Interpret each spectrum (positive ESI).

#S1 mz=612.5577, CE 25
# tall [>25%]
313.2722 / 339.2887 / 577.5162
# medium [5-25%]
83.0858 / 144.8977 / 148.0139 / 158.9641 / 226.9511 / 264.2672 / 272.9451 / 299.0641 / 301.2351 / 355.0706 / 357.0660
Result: [M+NH4]+ of DG 16:0_18:1, C37H70O5 (rule-based lipid annotation). RT 1239 s.
Fragment ions: 83.0858: C6H11+; 339.2887: C21H39O3+

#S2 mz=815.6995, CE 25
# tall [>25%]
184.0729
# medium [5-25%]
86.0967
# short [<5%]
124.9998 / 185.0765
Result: [M+H]+ of SM 42:1;O2, C47H95N2O6P (rule-based lipid annotation). Sum composition; the individual chains are not resolved. RT 1239 s.
Fragment ions: 86.0967: C5H12N+; 184.0729: C5H15NO4P+

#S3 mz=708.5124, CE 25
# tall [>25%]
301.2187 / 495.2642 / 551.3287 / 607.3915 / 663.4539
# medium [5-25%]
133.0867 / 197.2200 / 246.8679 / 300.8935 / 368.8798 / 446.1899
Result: No annotation. RT 1239 s.

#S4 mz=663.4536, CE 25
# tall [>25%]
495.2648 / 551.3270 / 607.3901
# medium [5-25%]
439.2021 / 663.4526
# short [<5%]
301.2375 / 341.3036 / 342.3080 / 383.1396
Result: Tris(2,4-di-tert-butylphenyl)phosphate, C42H63O4P, [M+H]+, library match (level 2). SMILES CC(C)(C)c1ccc(OP(=O)(Oc2ccc(C(C)(C)C)cc2C(C)(C)C)Oc2ccc(C(C)(C)C)cc2C(C)(C)C)c(C(C)(C)C)c1 Isomers are not excluded. (Organic acids and derivatives / Organic phosphoric acids and derivatives) Possibly an in-source product of S3. RT 1239 s.
Fragment ions: 383.1396: C22H24O4P+; 439.2021: C26H32O4P+; 495.2648: C30H40O4P+; 551.3270: C34H48O4P+; 607.3901: C38H56O4P+ loss of C4H8; 663.4526: C42H64O4P+ (precursor)

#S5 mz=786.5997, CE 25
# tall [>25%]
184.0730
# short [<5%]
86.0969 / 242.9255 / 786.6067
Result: [M+H]+ of PC 36:2, C44H84NO8P (rule-based lipid annotation). Sum composition; the individual chains are not resolved. RT 1240 s.
Fragment ions: 86.0969: C5H12N+; 184.0730: C5H15NO4P+; 786.6067: C44H85NO8P+ (precursor)

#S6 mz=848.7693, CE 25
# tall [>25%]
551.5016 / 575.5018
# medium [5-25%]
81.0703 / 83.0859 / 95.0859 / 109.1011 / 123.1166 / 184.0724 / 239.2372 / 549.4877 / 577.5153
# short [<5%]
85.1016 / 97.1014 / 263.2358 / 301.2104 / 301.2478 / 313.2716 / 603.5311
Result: [M+NH4]+ of TG 50:2, C53H98O6 (rule-based lipid annotation). Only the total of carbons and double bonds is known. RT 1242 s.
Fragment ions: 81.0703: C6H9+; 83.0859: C6H11+; 85.1016: C6H13+; 95.0859: C7H11+; 97.1014: C7H13+; 109.1011: C8H13+; 123.1166: C9H15+; 239.2372: C16H31O+; 549.4877: C35H65O4+; 575.5018: C37H67O4+

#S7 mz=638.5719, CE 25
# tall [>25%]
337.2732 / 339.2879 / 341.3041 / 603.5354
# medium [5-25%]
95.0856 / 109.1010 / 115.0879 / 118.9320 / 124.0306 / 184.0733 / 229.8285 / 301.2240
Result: diacylglycerol; DG 36:2; C39H72O5; [M+NH4]+. Sum composition; the individual chains are not resolved. RT 1242 s.
Fragment ions: 95.0856: C7H11+; 109.1010: C8H13+; 337.2732: C21H37O3+; 341.3041: C21H41O3+; 603.5354: C39H71O4+ loss of H2O + NH3

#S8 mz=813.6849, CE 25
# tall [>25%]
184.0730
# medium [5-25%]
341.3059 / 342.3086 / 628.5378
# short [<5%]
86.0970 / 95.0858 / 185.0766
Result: C47H94N2O6P+; most likely C47H93N2O6P as [M+H]+. No structure assigned. Class: Sphingolipids. RT 1242 s.
Fragment ions: 184.0730: C5H15NO4P+; 341.3059: C21H41O3+

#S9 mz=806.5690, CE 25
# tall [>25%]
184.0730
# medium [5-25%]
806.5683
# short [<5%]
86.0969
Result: Lipid PC 38:6 (C46H80NO8P, [M+H]+); chains and positions are not fixed. RT 1242 s.
Fragment ions: 86.0969: C5H12N+; 184.0730: C5H15NO4P+; 806.5683: C46H81NO8P+ (precursor)

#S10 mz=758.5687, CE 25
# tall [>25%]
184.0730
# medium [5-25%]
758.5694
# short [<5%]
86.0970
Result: Lipid PC 34:2 (C42H80NO8P, [M+H]+); chains and positions are not fixed. RT 1242 s.
Fragment ions: 184.0730: C5H15NO4P+; 758.5694: C42H81NO8P+ (precursor)

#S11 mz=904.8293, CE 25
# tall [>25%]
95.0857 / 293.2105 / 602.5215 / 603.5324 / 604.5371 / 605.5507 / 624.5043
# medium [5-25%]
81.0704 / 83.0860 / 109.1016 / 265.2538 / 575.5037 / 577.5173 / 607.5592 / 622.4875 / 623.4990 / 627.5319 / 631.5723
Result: Level 3: TG 54:2 | C57H106O6 | [M+NH4]+. Only the total of carbons and double bonds is known. RT 1243 s.
Fragment ions: 81.0704: C6H9+; 83.0860: C6H11+; 95.0857: C7H11+; 109.1016: C8H13+; 265.2538: C18H33O+; 293.2105: C18H29O3+; 575.5037: C37H67O4+; 605.5507: C39H73O4+

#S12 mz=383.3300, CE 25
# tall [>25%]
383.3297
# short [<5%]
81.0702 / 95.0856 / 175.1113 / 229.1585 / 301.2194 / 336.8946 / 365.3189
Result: Composition C27H43O+; not identified further. Class: Steroids and steroid derivatives. RT 1243 s.
Chance of each structure: 3,5-cholestadien-7-one, CC(C)CCCC(C)C1CCC2C3C(=O)C=C4C=CCCC4(C)C3CCC12C as [M+H]+ 28%; 7-Oxocholesterol, CC(C)CCCC(C)C1CCC2C3C(=O)C=C4CC(O)CCC4(C)C3CCC12C as [M+H-H2O]+ 13%; CC(C)CCCC(C)C1CCC2C3C(C=O)=C4C=CCCC4(C)C3CCC12C as [M+H]+ 7%; CC1=C(C#CC2=CCCC3(C)C2CCC3C(C)CCCC(C)C)CC(O)CC1 as [M+H]+ 5%; CC(C)CCCC(C)C1CCC2C3CC(=O)C4=CC=CCC4(C)C3CCC12C as [M+H]+ 3%; other 44%
Fragment ions: 81.0702: C6H9+; 95.0856: C7H11+; 175.1113: C12H15O+; 229.1585: C16H21O+; 383.3297: C27H43O+ (precursor)

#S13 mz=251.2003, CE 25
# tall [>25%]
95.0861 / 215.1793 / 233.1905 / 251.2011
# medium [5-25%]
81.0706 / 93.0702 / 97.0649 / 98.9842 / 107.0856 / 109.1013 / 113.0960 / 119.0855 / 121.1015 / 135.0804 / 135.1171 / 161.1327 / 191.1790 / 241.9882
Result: Composition C16H27O2+; not identified further. RT 1243 s.
Fragment ions: 81.0706: C6H9+; 93.0702: C7H9+; 95.0861: C7H11+; 97.0649: C6H9O+; 107.0856: C8H11+; 109.1013: C8H13+; 113.0960: C7H13O+; 119.0855: C9H11+; 121.1015: C9H13+; 135.0804: C9H11O+; 135.1171: C10H15+; 161.1327: C12H17+ loss of C4H10O2; 191.1790: C14H23+ loss of C2H4O2; 215.1793: C16H23+ loss of 2 H2O; 233.1905: C16H25O+ loss of H2O; 251.2011: C16H27O2+ (precursor)

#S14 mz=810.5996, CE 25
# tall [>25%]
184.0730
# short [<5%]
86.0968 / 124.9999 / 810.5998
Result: C46H85NO8P+; most likely C46H84NO8P as [M+H]+. No structure assigned. Class: Glycerophospholipids. RT 1243 s.
Fragment ions: 86.0968: C5H12N+; 184.0730: C5H15NO4P+; 810.5998: C46H85NO8P+ (precursor)

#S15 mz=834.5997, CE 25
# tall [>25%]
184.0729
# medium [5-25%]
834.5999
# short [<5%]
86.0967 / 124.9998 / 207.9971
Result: Fragments are those of a phosphatidylcholine. Mass fits PC 40:6, C48H84NO8P, as [M+H]+. RT 1244 s.
Fragment ions: 184.0729: C5H15NO4P+; 834.5999: C48H85NO8P+ (precursor)

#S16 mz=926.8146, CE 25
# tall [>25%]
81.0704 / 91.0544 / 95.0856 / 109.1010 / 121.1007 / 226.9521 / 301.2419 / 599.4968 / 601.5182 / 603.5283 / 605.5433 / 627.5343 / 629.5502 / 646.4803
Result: Composition C57H109NNaO6+; not identified further. Another ion of the same compound would help confirm this. RT 1244 s.
Fragment ions: 81.0704: C6H9+; 91.0544: C7H7+; 95.0856: C7H11+; 109.1010: C8H13+; 121.1007: C9H13+; 301.2419: C20H31NO+•; 627.5343: C39H72NaO4+

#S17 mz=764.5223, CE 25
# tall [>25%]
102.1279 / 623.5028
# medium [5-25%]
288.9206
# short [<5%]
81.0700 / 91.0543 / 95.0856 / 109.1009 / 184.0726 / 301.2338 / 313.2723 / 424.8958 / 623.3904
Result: Lipid: PE 38:6 (C43H74NO8P, [M+H]+). Only the total of carbons and double bonds is known. RT 1244 s.
Fragment ions: 95.0856: C7H11+; 102.1279: C6H16N+

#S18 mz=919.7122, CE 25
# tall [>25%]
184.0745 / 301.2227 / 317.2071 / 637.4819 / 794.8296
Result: Unassigned. RT 1244 s.

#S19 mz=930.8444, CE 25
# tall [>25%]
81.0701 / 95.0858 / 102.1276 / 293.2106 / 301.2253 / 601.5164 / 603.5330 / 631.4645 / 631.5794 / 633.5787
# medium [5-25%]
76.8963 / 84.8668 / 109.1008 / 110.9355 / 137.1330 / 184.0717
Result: Composition C59H112NO6+; not identified further. Class: Glycerolipids. RT 1244 s.
Fragment ions: 81.0701: C6H9+; 95.0858: C7H11+; 109.1008: C8H13+; 137.1330: C10H17+; 293.2106: C18H29O3+; 603.5330: C39H71O4+

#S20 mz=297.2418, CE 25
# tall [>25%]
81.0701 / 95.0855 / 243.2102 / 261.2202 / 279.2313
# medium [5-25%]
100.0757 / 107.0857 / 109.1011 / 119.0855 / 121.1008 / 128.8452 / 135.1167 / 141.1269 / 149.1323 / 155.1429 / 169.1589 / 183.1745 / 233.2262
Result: Composition C18H33O3+; not identified further. RT 1245 s.
Fragment ions: 81.0701: C6H9+; 95.0855: C7H11+; 107.0857: C8H11+; 109.1011: C8H13+; 119.0855: C9H11+; 121.1008: C9H13+; 135.1167: C10H15+; 141.1269: C9H17O+; 149.1323: C11H17+; 155.1429: C10H19O+; 169.1589: C11H21O+; 183.1745: C12H23O+; 233.2262: C17H29+ loss of CH2O2 + H2O; 243.2102: C18H27+ loss of 3 H2O; 279.2313: C18H31O2+ loss of H2O

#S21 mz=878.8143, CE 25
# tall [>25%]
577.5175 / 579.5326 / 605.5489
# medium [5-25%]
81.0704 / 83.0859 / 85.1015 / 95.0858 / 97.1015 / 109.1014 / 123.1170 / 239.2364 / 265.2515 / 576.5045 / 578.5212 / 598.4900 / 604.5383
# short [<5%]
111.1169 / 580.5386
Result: Level 3: TG 52:1 | C55H104O6 | [M+NH4]+. Sum composition; the individual chains are not resolved. RT 1245 s.
Fragment ions: 81.0704: C6H9+; 83.0859: C6H11+; 85.1015: C6H13+; 95.0858: C7H11+; 97.1015: C7H13+; 109.1014: C8H13+; 123.1170: C9H15+; 239.2364: C16H31O+; 577.5175: C37H69O4+; 605.5489: C39H73O4+

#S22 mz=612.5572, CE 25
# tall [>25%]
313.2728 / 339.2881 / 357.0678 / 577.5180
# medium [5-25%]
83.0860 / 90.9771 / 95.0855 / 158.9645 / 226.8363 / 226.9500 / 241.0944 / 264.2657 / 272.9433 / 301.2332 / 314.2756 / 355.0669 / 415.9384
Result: diacylglycerol; DG 16:0_18:1; C37H70O5; [M+NH4]+. Double-bond positions are not determined. RT 1246 s.
Fragment ions: 83.0860: C6H11+; 95.0855: C7H11+; 577.5180: C37H69O4+ loss of H2O + NH3

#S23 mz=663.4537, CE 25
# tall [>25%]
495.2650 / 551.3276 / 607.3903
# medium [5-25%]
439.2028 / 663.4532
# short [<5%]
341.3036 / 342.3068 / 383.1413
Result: [M+H]+, C42H63O4P, CC(C)(C)c1ccc(OP(=O)(Oc2ccc(C(C)(C)C)cc2C(C)(C)C)Oc2ccc(C(C)(C)C)cc2C(C)(C)C)c(C(C)(C)C)c1, Tris(2,4-di-tert-butylphenyl)phosphate [level 2]. Class: Organic acids and derivatives > Organic phosphoric acids and derivatives. RT 1246 s.
Fragment ions: 383.1413: C22H24O4P+; 439.2028: C26H32O4P+; 495.2650: C30H40O4P+; 551.3276: C34H48O4P+; 607.3903: C38H56O4P+ loss of C4H8; 663.4532: C42H64O4P+ (precursor)

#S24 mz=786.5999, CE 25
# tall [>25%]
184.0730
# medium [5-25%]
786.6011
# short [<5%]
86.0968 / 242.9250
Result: PC 36:2, C44H84NO8P, [M+H]+; phosphatidylcholine by its class-specific fragments. RT 1246 s.
Fragment ions: 184.0730: C5H15NO4P+; 786.6011: C44H85NO8P+ (precursor)

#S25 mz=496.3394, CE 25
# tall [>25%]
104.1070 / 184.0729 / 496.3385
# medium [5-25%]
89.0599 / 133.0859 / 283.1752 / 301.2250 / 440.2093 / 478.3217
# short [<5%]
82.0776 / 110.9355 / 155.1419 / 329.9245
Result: Lipid: LPC 16:0 (C24H50NO7P, [M+H]+). Branching and the place of the chain on the backbone are not determined. RT 1247 s.
Fragment ions: 104.1070: C5H14NO+; 184.0729: C5H15NO4P+; 496.3385: C24H51NO7P+ (precursor)

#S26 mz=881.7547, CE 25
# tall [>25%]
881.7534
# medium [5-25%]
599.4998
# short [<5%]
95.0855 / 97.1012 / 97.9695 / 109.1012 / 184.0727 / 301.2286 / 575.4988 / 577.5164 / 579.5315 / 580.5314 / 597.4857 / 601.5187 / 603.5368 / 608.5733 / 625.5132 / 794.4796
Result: C55H102NaO6+; most likely C55H102O6 as [M+Na]+. No structure assigned. Class: Glycerolipids. RT 1248 s.
Fragment ions: 95.0855: C7H11+; 97.1012: C7H13+; 109.1012: C8H13+; 184.0727: C9H12O4+•; 577.5164: C35H70NaO4+; 579.5315: C35H72NaO4+; 597.4857: C37H66NaO4+; 599.4998: C37H68NaO4+; 603.5368: C39H71O4+; 881.7534: C55H102NaO6+ (precursor)

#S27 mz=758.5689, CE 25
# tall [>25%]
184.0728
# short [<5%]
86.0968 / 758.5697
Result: Lipid PC 34:2 (C42H80NO8P, [M+H]+); chains and positions are not fixed. RT 1249 s.
Fragment ions: 184.0728: C5H15NO4P+; 758.5697: C42H81NO8P+ (precursor)

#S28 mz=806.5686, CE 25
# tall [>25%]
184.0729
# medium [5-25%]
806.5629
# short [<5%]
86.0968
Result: Lipid PC 38:6 (C46H80NO8P, [M+H]+); chains and positions are not fixed. RT 1249 s.
Fragment ions: 184.0729: C5H15NO4P+; 806.5629: C46H81NO8P+ (precursor)

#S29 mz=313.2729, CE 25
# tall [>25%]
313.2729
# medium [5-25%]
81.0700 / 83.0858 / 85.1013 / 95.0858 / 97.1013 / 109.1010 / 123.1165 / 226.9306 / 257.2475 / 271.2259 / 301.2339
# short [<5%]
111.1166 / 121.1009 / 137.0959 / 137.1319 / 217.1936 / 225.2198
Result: Composition C19H37O3+; not identified further. Possibly formed in the source. RT 1250 s.
Fragment ions: 81.0700: C6H9+; 83.0858: C6H11+; 85.1013: C6H13+; 95.0858: C7H11+; 97.1013: C7H13+; 109.1010: C8H13+; 111.1166: C8H15+; 121.1009: C9H13+; 123.1165: C9H15+; 137.0959: C9H13O+; 137.1319: C10H17+; 257.2475: C16H33O2+ loss of C3H4O; 313.2729: C19H37O3+ (precursor)

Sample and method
Sample origin: Mus musculus
Instrument: Thermo Q Exactive Plus Orbitrap
Study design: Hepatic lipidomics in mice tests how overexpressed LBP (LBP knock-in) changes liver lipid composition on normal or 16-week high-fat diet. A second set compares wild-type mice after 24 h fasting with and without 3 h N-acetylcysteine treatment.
Time: 3 h NAC
Treatment: 24 h fasting then N-acetylcysteine
Method: positive mode, reversed phase C18
Genotype: wild type
Material: liver
Dataset: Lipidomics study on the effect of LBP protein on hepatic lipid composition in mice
